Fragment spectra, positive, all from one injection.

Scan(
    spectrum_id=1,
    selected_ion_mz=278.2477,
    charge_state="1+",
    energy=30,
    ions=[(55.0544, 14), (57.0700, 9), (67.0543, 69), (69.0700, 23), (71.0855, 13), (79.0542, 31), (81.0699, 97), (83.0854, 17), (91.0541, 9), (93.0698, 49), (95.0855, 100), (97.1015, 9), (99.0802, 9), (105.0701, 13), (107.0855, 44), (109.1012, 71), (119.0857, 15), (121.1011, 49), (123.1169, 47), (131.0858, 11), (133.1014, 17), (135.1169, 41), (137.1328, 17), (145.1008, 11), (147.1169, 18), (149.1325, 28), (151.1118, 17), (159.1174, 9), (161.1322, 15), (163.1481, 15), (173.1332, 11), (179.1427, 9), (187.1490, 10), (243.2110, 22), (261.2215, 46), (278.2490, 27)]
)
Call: Ion formula C18H32NO+; adduct and structure open. Estimated probability 0.98. RT = 4.8 min.
Annotated peaks: 55.0544: C4H7+; 57.0700: C4H9+; 67.0543: C5H7+; 69.0700: C5H9+; 71.0855: C5H11+; 79.0542: C6H7+; 81.0699: C6H9+; 83.0854: C6H11+; 91.0541: C7H7+; 93.0698: C7H9+; 95.0855: C7H11+; 97.1015: C7H13+; 99.0802: C6H11O+; 105.0701: C8H9+; 107.0855: C8H11+; 109.1012: C8H13+; 119.0857: C9H11+; 121.1011: C9H13+; 123.1169: C9H15+; 131.0858: C10H11+; 133.1014: C10H13+; 135.1169: C10H15+; 137.1328: C10H17+; 145.1008: C11H13+; 147.1169: C11H15+; 149.1325: C11H17+; 151.1118: C10H15O+; 161.1322: C12H17+; 163.1481: C12H19+; 179.1427: C12H19O+; 243.2110: C18H27+; 261.2215: C18H29O+; 278.2490: C18H32NO+ precursor

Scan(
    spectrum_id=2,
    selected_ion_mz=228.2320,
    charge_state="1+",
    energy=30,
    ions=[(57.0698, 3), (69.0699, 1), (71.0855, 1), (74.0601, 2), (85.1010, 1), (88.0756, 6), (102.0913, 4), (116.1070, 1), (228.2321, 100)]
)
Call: Tetradecanamide, CCCCCCCCCCCCCC(N)=O or a close isomer (C14H29NO, [M+H]+). Likely class: Fatty Acyls. Estimated probability 0.92. RT = 4.8 min.
Possible structures for C14H29NO [M+H]+ (probability): Tetradecanamide, CCCCCCCCCCCCCC(N)=O 0.92; other 0.08
Annotated peaks: 57.0698: C4H9+; 69.0699: C5H9+; 71.0855: C5H11+; 74.0601: C3H8NO+; 85.1010: C6H13+; 88.0756: C4H10NO+; 102.0913: C5H12NO+; 116.1070: C6H14NO+; 228.2321: C14H30NO+ precursor

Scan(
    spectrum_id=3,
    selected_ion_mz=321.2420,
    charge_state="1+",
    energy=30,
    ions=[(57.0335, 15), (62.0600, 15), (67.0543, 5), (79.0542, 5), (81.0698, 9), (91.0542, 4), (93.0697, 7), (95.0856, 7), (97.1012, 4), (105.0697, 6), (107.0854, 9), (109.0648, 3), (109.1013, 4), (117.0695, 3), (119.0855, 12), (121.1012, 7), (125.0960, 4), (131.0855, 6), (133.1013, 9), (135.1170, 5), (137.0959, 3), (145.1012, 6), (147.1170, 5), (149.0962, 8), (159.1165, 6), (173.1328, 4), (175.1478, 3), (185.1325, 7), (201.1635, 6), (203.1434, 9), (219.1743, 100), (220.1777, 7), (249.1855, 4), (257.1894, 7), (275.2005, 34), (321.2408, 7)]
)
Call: Ion formula C20H33O3+; adduct and structure open. Estimated probability 1.00. RT = 4.8 min.
Annotated peaks: 57.0335: C3H5O+; 67.0543: C5H7+; 79.0542: C6H7+; 81.0698: C6H9+; 91.0542: C7H7+; 93.0697: C7H9+; 95.0856: C7H11+; 105.0697: C8H9+; 107.0854: C8H11+; 109.1013: C8H13+; 119.0855: C9H11+; 121.1012: C9H13+; 131.0855: C10H11+; 133.1013: C10H13+; 135.1170: C10H15+; 145.1012: C11H13+; 147.1170: C11H15+; 149.0962: C10H13O+; 159.1165: C12H15+; 173.1328: C13H17+; 201.1635: C15H21+; 203.1434: C14H19O+; 219.1743: C15H23O+; 257.1894: C18H25O+; 275.2005: C18H27O2+; 321.2408: C20H33O3+ precursor

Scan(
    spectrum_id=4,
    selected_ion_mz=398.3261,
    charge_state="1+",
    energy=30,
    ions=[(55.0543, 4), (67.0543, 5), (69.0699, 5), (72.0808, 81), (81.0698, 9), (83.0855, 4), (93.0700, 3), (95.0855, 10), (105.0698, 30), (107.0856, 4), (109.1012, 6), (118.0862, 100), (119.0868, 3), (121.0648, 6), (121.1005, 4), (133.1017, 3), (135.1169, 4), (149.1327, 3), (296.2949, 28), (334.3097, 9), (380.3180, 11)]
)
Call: Ion formula C23H44NO4+; adduct and structure open. Likely class: Carboxylic acids and derivatives. Estimated probability 1.00. RT = 4.8 min.
Annotated peaks: 55.0543: C4H7+; 67.0543: C5H7+; 69.0699: C5H9+; 72.0808: C4H10N+; 81.0698: C6H9+; 95.0855: C7H11+; 105.0698: C8H9+; 109.1012: C8H13+; 118.0862: C5H12NO2+; 121.0648: C8H9O+; 296.2949: C19H38NO+; 334.3097: C22H40NO+

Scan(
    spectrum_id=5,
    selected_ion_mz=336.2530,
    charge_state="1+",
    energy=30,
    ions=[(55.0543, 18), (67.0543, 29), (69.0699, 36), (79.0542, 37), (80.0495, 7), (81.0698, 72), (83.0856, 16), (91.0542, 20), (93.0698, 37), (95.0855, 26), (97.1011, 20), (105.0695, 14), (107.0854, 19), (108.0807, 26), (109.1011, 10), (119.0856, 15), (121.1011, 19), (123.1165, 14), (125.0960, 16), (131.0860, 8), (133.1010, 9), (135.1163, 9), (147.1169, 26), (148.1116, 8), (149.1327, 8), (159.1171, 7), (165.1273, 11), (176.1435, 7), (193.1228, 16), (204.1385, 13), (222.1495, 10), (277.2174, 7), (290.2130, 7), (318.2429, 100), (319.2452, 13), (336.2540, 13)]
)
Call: Ion formula C20H34NO3+; adduct and structure open. Estimated probability 1.00. RT = 4.8 min.
Annotated peaks: 55.0543: C4H7+; 67.0543: C5H7+; 69.0699: C5H9+; 79.0542: C6H7+; 80.0495: C5H6N+; 81.0698: C6H9+; 83.0856: C6H11+; 91.0542: C7H7+; 93.0698: C7H9+; 95.0855: C7H11+; 97.1011: C7H13+; 105.0695: C8H9+; 107.0854: C8H11+; 108.0807: C7H10N+; 109.1011: C8H13+; 119.0856: C9H11+; 121.1011: C9H13+; 123.1165: C9H15+; 125.0960: C8H13O+; 131.0860: C10H11+; 133.1010: C10H13+; 135.1163: C10H15+; 147.1169: C11H15+; 148.1116: C10H14N+; 149.1327: C11H17+; 159.1171: C12H15+; 165.1273: C11H17O+; 176.1435: C12H18N+; 193.1228: C12H17O2+; 204.1385: C13H18NO+; 222.1495: C13H20NO2+; 277.2174: C18H29O2+; 318.2429: C20H32NO2+; 336.2540: C20H34NO3+ precursor

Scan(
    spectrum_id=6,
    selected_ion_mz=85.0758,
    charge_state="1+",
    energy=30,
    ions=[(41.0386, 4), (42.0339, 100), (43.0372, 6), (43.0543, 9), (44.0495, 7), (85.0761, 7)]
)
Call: Likely formula C4H8N2 ([M+H]+, ion C4H9N2+). Estimated probability 0.92. RT = 4.8 min.
Annotated peaks: 41.0386: C3H5+; 42.0339: C2H4N+; 43.0543: C3H7+; 44.0495: C2H6N+; 85.0761: C4H9N2+ precursor

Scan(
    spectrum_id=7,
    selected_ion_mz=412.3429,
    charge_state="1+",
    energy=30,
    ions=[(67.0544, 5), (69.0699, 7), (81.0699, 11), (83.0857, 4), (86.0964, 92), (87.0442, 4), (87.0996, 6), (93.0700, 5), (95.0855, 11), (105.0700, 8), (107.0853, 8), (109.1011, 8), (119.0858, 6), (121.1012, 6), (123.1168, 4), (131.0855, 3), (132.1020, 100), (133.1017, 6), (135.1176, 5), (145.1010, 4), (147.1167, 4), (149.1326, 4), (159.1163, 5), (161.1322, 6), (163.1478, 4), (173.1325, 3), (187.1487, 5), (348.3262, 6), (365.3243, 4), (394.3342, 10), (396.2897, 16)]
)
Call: Ion formula probably C24H46NO4+. Likely class: Carboxylic acids and derivatives. Estimated probability 0.87. RT = 4.8 min.
Annotated peaks: 67.0544: C5H7+; 69.0699: C5H9+; 81.0699: C6H9+; 83.0857: C6H11+; 86.0964: C5H12N+; 87.0442: C4H7O2+; 93.0700: C7H9+; 95.0855: C7H11+; 105.0700: C8H9+; 107.0853: C8H11+; 109.1011: C8H13+; 119.0858: C9H11+; 121.1012: C9H13+; 132.1020: C6H14NO2+; 133.1017: C10H13+; 135.1176: C10H15+; 147.1167: C11H15+; 149.1326: C11H17+; 159.1163: C12H15+; 161.1322: C12H17+; 187.1487: C14H19+; 348.3262: C23H42NO+

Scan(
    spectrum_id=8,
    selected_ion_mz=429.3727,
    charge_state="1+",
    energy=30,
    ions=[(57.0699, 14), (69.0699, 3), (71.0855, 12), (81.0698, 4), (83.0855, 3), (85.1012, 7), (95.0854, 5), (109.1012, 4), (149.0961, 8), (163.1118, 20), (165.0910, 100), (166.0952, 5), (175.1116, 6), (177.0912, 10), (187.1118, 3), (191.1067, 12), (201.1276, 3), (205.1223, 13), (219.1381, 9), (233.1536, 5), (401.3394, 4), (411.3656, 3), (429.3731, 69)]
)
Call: Ion formula C29H49O2+; adduct and structure open. Likely class: Prenol lipids. Estimated probability 0.99. RT = 4.8 min.
Possible structures (probability): Cc1c(C)c2c(c(C)c1O)C=CC(C)(CCCC(C)CCCC(C)CCCC(C)C)O2 as [M+H]+ 0.12; Tocopherylquinone, CC1=C(C)C(=O)C(CCC(C)(O)CCCC(C)CCCC(C)CCCC(C)C)=C(C)C1=O as [M+H-H2O]+ 0.09; Cc1c(C)c2c(c(C)c1O)CCC(C)(CCCC(C)CCCC(C)CCCC(C)(C)O)O2 as [M+H-H2O]+ 0.04; 13-hydroxy-alpha-tocopherol, Cc1c(C)c2c(c(C)c1O)CCC(C)(CCCC(C)CCCC(C)CCCC(C)CO)O2 as [M+H-H2O]+ 0.03; other 0.72
Annotated peaks: 57.0699: C4H9+; 71.0855: C5H11+; 81.0698: C6H9+; 85.1012: C6H13+; 95.0854: C7H11+; 109.1012: C8H13+; 149.0961: C10H13O+; 163.1118: C11H15O+; 165.0910: C10H13O2+; 175.1116: C12H15O+; 177.0912: C11H13O2+; 191.1067: C12H15O2+; 205.1223: C13H17O2+; 219.1381: C14H19O2+; 233.1536: C15H21O2+; 429.3731: C29H49O2+ precursor

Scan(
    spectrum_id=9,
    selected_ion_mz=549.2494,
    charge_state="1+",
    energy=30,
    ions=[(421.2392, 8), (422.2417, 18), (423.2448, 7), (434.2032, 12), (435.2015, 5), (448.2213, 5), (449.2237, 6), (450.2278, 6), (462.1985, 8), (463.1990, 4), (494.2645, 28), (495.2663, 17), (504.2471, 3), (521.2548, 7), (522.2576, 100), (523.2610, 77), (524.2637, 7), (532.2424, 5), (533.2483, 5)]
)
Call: Unassigned. RT = 4.9 min

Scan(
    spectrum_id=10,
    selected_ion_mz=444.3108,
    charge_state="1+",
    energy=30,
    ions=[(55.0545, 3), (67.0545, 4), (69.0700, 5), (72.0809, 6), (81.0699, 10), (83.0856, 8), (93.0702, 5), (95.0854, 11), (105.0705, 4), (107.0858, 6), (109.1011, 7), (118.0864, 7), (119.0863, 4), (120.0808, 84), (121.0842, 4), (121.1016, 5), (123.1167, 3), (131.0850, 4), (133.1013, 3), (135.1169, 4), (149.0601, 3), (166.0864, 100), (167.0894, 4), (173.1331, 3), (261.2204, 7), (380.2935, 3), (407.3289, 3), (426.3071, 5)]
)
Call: Ion formula C27H42NO4+; adduct and structure open. Likely class: Carboxylic acids and derivatives. Estimated probability 0.98. RT = 4.8 min.
Annotated peaks: 67.0545: C5H7+; 69.0700: C5H9+; 72.0809: C4H10N+; 81.0699: C6H9+; 83.0856: C6H11+; 93.0702: C7H9+; 95.0854: C7H11+; 107.0858: C8H11+; 109.1011: C8H13+; 118.0864: C5H12NO2+; 120.0808: C8H10N+; 121.1016: C9H13+; 166.0864: C9H12NO2+; 261.2204: C18H29O+

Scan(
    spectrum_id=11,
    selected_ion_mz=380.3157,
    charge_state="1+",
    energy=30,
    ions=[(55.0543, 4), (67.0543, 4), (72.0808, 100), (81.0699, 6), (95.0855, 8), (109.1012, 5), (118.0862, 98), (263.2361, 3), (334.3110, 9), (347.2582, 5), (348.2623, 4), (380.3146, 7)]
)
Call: Likely formula C23H41NO3 ([M+H]+, ion C23H42NO3+). Likely class: Carboxylic acids and derivatives. Estimated probability 0.97. RT = 4.8 min.
Annotated peaks: 55.0543: C4H7+; 67.0543: C5H7+; 72.0808: C4H10N+; 81.0699: C6H9+; 95.0855: C7H11+; 109.1012: C8H13+; 118.0862: C5H12NO2+; 334.3110: C22H40NO+; 380.3146: C23H42NO3+ precursor

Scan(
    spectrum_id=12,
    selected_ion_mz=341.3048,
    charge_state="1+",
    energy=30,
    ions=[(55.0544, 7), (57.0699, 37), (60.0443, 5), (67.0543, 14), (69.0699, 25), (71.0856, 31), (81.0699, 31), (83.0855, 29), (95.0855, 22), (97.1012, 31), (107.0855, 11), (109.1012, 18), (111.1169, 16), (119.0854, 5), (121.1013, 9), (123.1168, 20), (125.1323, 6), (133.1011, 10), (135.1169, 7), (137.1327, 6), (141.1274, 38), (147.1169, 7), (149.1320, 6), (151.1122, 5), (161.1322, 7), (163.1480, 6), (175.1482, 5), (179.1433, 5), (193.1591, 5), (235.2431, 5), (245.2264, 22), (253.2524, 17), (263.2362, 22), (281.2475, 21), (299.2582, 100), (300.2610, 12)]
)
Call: Likely formula C21H40O3 ([M+H]+, ion C21H41O3+). Estimated probability 0.89. RT = 4.8 min.
Annotated peaks: 55.0544: C4H7+; 57.0699: C4H9+; 67.0543: C5H7+; 69.0699: C5H9+; 71.0856: C5H11+; 81.0699: C6H9+; 83.0855: C6H11+; 95.0855: C7H11+; 97.1012: C7H13+; 107.0855: C8H11+; 109.1012: C8H13+; 111.1169: C8H15+; 119.0854: C9H11+; 121.1013: C9H13+; 123.1168: C9H15+; 125.1323: C9H17+; 133.1011: C10H13+; 135.1169: C10H15+; 137.1327: C10H17+; 141.1274: C9H17O+; 147.1169: C11H15+; 149.1320: C11H17+; 151.1122: C10H15O+; 161.1322: C12H17+; 163.1480: C12H19+; 175.1482: C13H19+; 179.1433: C12H19O+; 245.2264: C18H29+; 253.2524: C17H33O+; 263.2362: C18H31O+; 281.2475: C18H33O2+; 299.2582: C18H35O3+

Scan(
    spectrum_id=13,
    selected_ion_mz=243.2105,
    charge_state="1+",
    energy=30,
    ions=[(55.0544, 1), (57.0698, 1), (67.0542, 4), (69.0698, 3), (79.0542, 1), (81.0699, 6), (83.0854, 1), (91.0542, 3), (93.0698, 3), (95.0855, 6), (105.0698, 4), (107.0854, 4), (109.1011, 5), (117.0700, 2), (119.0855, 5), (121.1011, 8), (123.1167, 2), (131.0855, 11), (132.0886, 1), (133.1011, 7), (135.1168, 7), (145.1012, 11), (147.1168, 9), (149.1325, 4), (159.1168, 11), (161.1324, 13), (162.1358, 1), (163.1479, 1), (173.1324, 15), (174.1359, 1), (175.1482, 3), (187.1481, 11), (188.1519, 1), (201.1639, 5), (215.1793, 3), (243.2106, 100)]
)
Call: Ion formula C18H27+; adduct and structure open. Estimated probability 1.00. RT = 4.9 min.
Annotated peaks: 55.0544: C4H7+; 57.0698: C4H9+; 67.0542: C5H7+; 69.0698: C5H9+; 79.0542: C6H7+; 81.0699: C6H9+; 83.0854: C6H11+; 91.0542: C7H7+; 93.0698: C7H9+; 95.0855: C7H11+; 105.0698: C8H9+; 107.0854: C8H11+; 109.1011: C8H13+; 117.0700: C9H9+; 119.0855: C9H11+; 121.1011: C9H13+; 123.1167: C9H15+; 131.0855: C10H11+; 133.1011: C10H13+; 135.1168: C10H15+; 145.1012: C11H13+; 147.1168: C11H15+; 149.1325: C11H17+; 159.1168: C12H15+; 161.1324: C12H17+; 163.1479: C12H19+; 173.1324: C13H17+; 175.1482: C13H19+; 187.1481: C14H19+; 201.1639: C15H21+; 215.1793: C16H23+; 243.2106: C18H27+ precursor

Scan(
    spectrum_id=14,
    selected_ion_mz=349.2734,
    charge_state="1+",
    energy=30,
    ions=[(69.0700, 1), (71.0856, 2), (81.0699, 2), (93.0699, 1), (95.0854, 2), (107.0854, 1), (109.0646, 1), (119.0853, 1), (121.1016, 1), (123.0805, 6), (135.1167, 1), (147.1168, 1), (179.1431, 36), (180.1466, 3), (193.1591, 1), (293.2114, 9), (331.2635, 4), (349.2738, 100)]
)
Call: Ion formula C22H37O3+; adduct and structure open. Estimated probability 1.00. RT = 4.8 min.
Annotated peaks: 69.0700: C5H9+; 71.0856: C5H11+; 81.0699: C6H9+; 95.0854: C7H11+; 123.0805: C8H11O+; 179.1431: C12H19O+; 293.2114: C18H29O3+; 331.2635: C22H35O2+; 349.2738: C22H37O3+ precursor

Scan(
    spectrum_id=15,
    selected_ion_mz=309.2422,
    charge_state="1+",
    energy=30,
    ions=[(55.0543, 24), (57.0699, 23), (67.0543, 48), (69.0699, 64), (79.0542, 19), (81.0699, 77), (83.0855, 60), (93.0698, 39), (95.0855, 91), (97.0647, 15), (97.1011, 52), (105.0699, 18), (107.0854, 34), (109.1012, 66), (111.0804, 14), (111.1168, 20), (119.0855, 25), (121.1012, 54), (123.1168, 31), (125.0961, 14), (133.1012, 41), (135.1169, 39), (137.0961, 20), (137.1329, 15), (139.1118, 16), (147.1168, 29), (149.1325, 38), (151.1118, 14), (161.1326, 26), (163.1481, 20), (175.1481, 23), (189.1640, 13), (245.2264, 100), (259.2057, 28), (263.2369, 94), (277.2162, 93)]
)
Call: Ion formula C19H33O3+; adduct and structure open. Likely class: Fatty Acyls. Estimated probability 0.99. RT = 4.8 min.
Annotated peaks: 55.0543: C4H7+; 57.0699: C4H9+; 67.0543: C5H7+; 69.0699: C5H9+; 79.0542: C6H7+; 81.0699: C6H9+; 83.0855: C6H11+; 93.0698: C7H9+; 95.0855: C7H11+; 97.0647: C6H9O+; 97.1011: C7H13+; 105.0699: C8H9+; 107.0854: C8H11+; 109.1012: C8H13+; 111.0804: C7H11O+; 111.1168: C8H15+; 119.0855: C9H11+; 121.1012: C9H13+; 123.1168: C9H15+; 125.0961: C8H13O+; 133.1012: C10H13+; 135.1169: C10H15+; 137.0961: C9H13O+; 137.1329: C10H17+; 139.1118: C9H15O+; 147.1168: C11H15+; 149.1325: C11H17+; 151.1118: C10H15O+; 161.1326: C12H17+; 163.1481: C12H19+; 175.1481: C13H19+; 189.1640: C14H21+; 245.2264: C18H29+; 259.2057: C18H27O+; 263.2369: C18H31O+; 277.2162: C18H29O2+

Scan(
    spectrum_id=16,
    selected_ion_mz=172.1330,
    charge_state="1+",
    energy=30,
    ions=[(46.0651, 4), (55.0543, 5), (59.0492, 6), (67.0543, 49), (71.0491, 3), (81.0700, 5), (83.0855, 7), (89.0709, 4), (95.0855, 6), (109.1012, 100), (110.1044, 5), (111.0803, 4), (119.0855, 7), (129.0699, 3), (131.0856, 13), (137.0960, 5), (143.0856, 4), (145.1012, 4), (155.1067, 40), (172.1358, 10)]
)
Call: Ion formula C9H18NO2+; adduct and structure open. Estimated probability 1.00. RT = 4.8 min.
Annotated peaks: 55.0543: C4H7+; 59.0492: C3H7O+; 67.0543: C5H7+; 81.0700: C6H9+; 83.0855: C6H11+; 95.0855: C7H11+; 109.1012: C8H13+; 111.0803: C7H11O+; 119.0855: C9H11+; 137.0960: C9H13O+; 155.1067: C9H15O2+

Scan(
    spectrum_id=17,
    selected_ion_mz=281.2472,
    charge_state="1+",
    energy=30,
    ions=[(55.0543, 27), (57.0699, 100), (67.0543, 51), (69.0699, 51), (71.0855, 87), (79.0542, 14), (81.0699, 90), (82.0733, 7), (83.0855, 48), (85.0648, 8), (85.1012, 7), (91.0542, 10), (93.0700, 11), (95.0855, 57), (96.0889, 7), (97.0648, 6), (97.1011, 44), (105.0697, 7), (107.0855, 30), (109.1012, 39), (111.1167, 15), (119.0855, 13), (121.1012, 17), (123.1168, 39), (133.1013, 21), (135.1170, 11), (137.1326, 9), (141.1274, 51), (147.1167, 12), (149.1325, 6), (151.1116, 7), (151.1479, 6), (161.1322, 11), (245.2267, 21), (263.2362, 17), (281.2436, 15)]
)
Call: Ion formula C18H33O2+; adduct and structure open. Likely class: Fatty Acyls. Estimated probability 1.00. May be an in-source fragment of scan 12. RT = 4.9 min.
Annotated peaks: 55.0543: C4H7+; 57.0699: C4H9+; 67.0543: C5H7+; 69.0699: C5H9+; 71.0855: C5H11+; 79.0542: C6H7+; 81.0699: C6H9+; 83.0855: C6H11+; 85.0648: C5H9O+; 85.1012: C6H13+; 91.0542: C7H7+; 93.0700: C7H9+; 95.0855: C7H11+; 97.0648: C6H9O+; 97.1011: C7H13+; 105.0697: C8H9+; 107.0855: C8H11+; 109.1012: C8H13+; 111.1167: C8H15+; 119.0855: C9H11+; 121.1012: C9H13+; 123.1168: C9H15+; 133.1013: C10H13+; 135.1170: C10H15+; 137.1326: C10H17+; 141.1274: C9H17O+; 147.1167: C11H15+; 149.1325: C11H17+; 151.1116: C10H15O+; 151.1479: C11H19+; 245.2267: C18H29+; 263.2362: C18H31O+

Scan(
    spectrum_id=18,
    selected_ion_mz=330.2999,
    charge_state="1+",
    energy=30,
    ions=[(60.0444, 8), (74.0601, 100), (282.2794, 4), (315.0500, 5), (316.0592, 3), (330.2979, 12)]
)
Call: Ion formula C19H40NO3+; adduct and structure open. Estimated probability 1.00. RT = 4.8 min.
Annotated peaks: 60.0444: C2H6NO+; 74.0601: C3H8NO+; 330.2979: C19H40NO3+ precursor

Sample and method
Organism or sample type: Medicago sativa (alfalfa silage)
Instrument: Thermo Orbitrap Exploris 120
Study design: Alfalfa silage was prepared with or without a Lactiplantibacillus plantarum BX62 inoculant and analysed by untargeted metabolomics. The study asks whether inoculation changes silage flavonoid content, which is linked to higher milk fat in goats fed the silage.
Material: alfalfa silage
Treatment: Lactiplantibacillus plantarum BX62 inoculation
Method: positive mode
This injection: factor: BX62 inoculation; chromatography: Reversed phase; Phenomenex Kinetex HILIC (50 x 2.1 mm, 2.6 μm)
Study: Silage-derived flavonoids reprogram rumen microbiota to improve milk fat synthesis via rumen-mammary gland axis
